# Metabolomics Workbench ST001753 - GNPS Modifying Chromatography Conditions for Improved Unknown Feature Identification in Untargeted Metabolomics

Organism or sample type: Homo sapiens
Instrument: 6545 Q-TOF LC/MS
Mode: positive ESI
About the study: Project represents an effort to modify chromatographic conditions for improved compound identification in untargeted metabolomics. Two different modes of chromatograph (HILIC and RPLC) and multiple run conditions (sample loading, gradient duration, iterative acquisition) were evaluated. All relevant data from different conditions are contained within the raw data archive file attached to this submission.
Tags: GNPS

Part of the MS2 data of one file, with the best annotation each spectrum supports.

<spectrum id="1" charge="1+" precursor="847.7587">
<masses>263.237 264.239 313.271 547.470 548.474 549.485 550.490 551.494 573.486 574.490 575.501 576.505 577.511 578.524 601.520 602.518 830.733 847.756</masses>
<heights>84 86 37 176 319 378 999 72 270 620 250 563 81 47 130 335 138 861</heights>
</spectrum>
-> Unassigned.

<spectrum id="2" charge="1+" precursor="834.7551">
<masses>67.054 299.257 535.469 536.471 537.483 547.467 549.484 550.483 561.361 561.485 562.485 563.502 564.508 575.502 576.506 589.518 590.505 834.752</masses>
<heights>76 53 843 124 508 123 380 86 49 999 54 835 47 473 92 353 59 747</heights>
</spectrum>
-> triacylglycerol; TG 49:2; C52H96O6; [M+NH4]+.
Peak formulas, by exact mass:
- 67.054: C5H7+
- 299.257: C18H35O3+
- 535.469: C34H63O4+
- 550.483: C34H64NO4+
- 561.485: C36H65O4+
- 563.502: C36H67O4+
- 575.502: C37H67O4+
- 589.518: C38H69O4+
- 834.752: precursor

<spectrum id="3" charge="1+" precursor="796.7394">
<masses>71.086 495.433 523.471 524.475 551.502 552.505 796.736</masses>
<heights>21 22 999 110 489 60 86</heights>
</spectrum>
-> triacylglycerol; TG 46:0; C49H94O6; [M+NH4]+.
Peak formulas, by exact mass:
- 523.471: C33H63O4+
- 551.502: C35H67O4+
- 796.736: precursor

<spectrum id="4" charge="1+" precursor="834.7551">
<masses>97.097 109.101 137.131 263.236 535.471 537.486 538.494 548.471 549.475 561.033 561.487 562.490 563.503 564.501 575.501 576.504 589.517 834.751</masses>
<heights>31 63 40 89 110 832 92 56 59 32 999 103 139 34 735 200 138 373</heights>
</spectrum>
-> Level 3: TG 49:2 | C52H96O6 | [M+NH4]+. Sum composition; the individual chains are not resolved.
Peak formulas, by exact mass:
- 109.101: C8H13+
- 263.236: C18H31O+
- 535.471: C34H63O4+
- 537.486: C34H65O4+
- 561.487: C36H65O4+
- 563.503: C36H67O4+
- 575.501: C37H67O4+
- 589.517: C38H69O4+
- 834.751: precursor

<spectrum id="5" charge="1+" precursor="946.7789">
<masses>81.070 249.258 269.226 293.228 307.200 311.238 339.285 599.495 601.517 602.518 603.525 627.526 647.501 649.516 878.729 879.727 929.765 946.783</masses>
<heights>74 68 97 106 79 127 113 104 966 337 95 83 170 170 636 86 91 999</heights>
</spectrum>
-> No confident match or formula.

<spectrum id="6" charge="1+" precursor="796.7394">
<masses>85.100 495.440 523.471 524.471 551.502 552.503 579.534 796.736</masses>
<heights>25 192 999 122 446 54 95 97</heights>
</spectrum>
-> Lipid: TG 46:0 (C49H94O6, [M+NH4]+).
Peak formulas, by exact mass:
- 495.440: C31H59O4+
- 523.471: C33H63O4+
- 551.502: C35H67O4+
- 579.534: C37H71O4+
- 796.736: precursor

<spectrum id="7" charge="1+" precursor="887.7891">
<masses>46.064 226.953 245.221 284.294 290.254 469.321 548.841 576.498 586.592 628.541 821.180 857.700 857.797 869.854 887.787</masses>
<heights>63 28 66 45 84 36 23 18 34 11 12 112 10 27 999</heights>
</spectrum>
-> No confident match or formula.

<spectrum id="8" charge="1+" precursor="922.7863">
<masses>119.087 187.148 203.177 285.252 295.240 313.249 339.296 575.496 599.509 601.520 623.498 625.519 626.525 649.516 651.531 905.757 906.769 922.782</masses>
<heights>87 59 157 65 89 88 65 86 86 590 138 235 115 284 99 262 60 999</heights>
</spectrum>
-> Level 3: TG 56:7 | C59H100O6 | [M+NH4]+. Sum composition; the individual chains are not resolved.
Peak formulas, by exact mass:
- 187.148: C14H19+
- 295.240: C22H31+
- 601.520: C39H69O4+
- 625.519: C41H69O4+
- 649.516: C43H69O4+
- 651.531: C43H71O4+
- 905.757: C59H101O6+ loss of NH3
- 906.769: C59H102O6+•
- 922.782: precursor

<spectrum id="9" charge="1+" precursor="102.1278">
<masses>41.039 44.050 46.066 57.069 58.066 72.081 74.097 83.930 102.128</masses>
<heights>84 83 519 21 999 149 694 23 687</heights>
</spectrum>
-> Composition C6H16N+; not identified further. (p = 1.00).
Peak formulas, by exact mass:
- 41.039: C3H5+ loss of C3H11N
- 44.050: C2H6N+ loss of C4H10
- 46.066: C2H8N+ loss of C4H8
- 58.066: C3H8N+ loss of C3H8
- 72.081: C4H10N+ loss of C2H6
- 74.097: C4H12N+ loss of C2H4
- 102.128: precursor

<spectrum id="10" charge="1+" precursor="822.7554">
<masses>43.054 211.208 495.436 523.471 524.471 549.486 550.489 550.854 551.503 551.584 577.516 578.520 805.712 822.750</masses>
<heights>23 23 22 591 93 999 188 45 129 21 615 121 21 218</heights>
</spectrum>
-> Level 3: TG 48:1 | C51H96O6 | [M+NH4]+.
Peak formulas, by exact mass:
- 523.471: C33H63O4+
- 549.486: C35H65O4+
- 551.503: C35H67O4+
- 577.516: C37H69O4+
- 822.750: precursor

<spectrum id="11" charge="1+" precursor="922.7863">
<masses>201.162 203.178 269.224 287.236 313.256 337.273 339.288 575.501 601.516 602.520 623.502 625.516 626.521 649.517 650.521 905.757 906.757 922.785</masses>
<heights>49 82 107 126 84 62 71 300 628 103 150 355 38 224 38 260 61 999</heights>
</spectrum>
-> [M+NH4]+ of TG 56:7, C59H100O6 (rule-based lipid annotation).
Peak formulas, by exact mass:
- 287.236: C20H31O+
- 337.273: C21H37O3+
- 339.288: C21H39O3+
- 575.501: C37H67O4+
- 601.516: C39H69O4+
- 623.502: C41H67O4+
- 625.516: C41H69O4+
- 649.517: C43H69O4+
- 905.757: C59H101O6+ loss of NH3
- 922.785: precursor

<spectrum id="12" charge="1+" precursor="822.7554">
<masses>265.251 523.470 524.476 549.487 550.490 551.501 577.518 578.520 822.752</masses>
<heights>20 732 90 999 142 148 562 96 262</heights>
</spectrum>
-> triacylglycerol; TG 48:1; C51H96O6; [M+NH4]+.
Peak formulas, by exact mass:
- 523.470: C33H63O4+
- 549.487: C35H65O4+
- 551.501: C35H67O4+
- 577.518: C37H69O4+
- 822.752: precursor

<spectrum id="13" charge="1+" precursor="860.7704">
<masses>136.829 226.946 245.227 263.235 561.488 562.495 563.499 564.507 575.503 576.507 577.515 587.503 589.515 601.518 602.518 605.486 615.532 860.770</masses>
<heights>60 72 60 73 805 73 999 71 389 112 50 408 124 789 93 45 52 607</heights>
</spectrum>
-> Lipid: TG 51:3 (C54H98O6, [M+NH4]+). Only the total of carbons and double bonds is known.
Peak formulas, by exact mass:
- 263.235: C18H31O+
- 561.488: C36H65O4+
- 575.503: C37H67O4+
- 587.503: C38H67O4+
- 589.515: C38H69O4+
- 601.518: C39H69O4+
- 615.532: C40H71O4+
- 860.770: precursor

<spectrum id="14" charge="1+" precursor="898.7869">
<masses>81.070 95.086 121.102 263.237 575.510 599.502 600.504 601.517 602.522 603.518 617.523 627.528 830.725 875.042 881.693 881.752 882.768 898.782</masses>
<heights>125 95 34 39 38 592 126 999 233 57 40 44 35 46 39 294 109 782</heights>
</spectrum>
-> Lipid: TG 54:5 (C57H100O6, [M+NH4]+).
Peak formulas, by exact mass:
- 81.070: C6H9+
- 95.086: C7H11+
- 599.502: C39H67O4+
- 601.517: C39H69O4+
- 882.768: C57H102O6+•
- 898.782: precursor

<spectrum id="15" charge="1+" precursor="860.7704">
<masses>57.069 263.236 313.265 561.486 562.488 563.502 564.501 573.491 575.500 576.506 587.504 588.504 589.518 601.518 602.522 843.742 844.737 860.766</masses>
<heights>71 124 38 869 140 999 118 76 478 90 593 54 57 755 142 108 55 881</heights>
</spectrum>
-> [M+NH4]+ of TG 51:3, C54H98O6 (rule-based lipid annotation).
Peak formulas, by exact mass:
- 57.069: C4H9+
- 263.236: C18H31O+
- 561.486: C36H65O4+
- 563.502: C36H67O4+
- 575.500: C37H67O4+
- 587.504: C38H67O4+
- 589.518: C38H69O4+
- 601.518: C39H69O4+
- 843.742: C54H99O6+ loss of NH3
- 844.737: C53H98NO6+ loss of CH4
- 860.766: precursor

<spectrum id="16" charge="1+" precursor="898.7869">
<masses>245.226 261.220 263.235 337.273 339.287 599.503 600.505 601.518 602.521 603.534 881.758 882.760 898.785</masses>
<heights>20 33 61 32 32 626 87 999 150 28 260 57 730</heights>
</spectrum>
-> [M+NH4]+ of TG 54:5, C57H100O6 (rule-based lipid annotation).
Peak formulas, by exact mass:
- 263.235: C18H31O+
- 599.503: C39H67O4+
- 601.518: C39H69O4+
- 881.758: C57H101O6+ loss of NH3
- 898.785: precursor

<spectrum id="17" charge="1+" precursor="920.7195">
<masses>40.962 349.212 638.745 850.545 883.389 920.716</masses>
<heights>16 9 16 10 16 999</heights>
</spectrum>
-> Unknown.

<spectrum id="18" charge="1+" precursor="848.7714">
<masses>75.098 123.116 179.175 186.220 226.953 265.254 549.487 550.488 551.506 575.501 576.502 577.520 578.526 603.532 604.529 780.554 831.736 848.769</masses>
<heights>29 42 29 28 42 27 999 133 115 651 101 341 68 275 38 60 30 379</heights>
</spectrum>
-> Lipid: TG 50:2 (C53H98O6, [M+NH4]+).
Peak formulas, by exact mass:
- 123.116: C9H15+
- 549.487: C35H65O4+
- 575.501: C37H67O4+
- 603.532: C39H71O4+
- 848.769: precursor

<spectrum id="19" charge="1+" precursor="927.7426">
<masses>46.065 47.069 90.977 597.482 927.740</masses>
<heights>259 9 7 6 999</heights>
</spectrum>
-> No confident match or formula.

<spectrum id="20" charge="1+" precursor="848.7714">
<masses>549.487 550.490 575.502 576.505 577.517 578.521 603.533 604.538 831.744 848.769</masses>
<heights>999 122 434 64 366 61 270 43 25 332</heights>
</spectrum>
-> [M+NH4]+ of TG 50:2, C53H98O6 (rule-based lipid annotation).
Peak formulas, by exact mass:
- 549.487: C35H65O4+
- 575.502: C37H67O4+
- 577.517: C37H69O4+
- 603.533: C39H71O4+
- 848.769: precursor
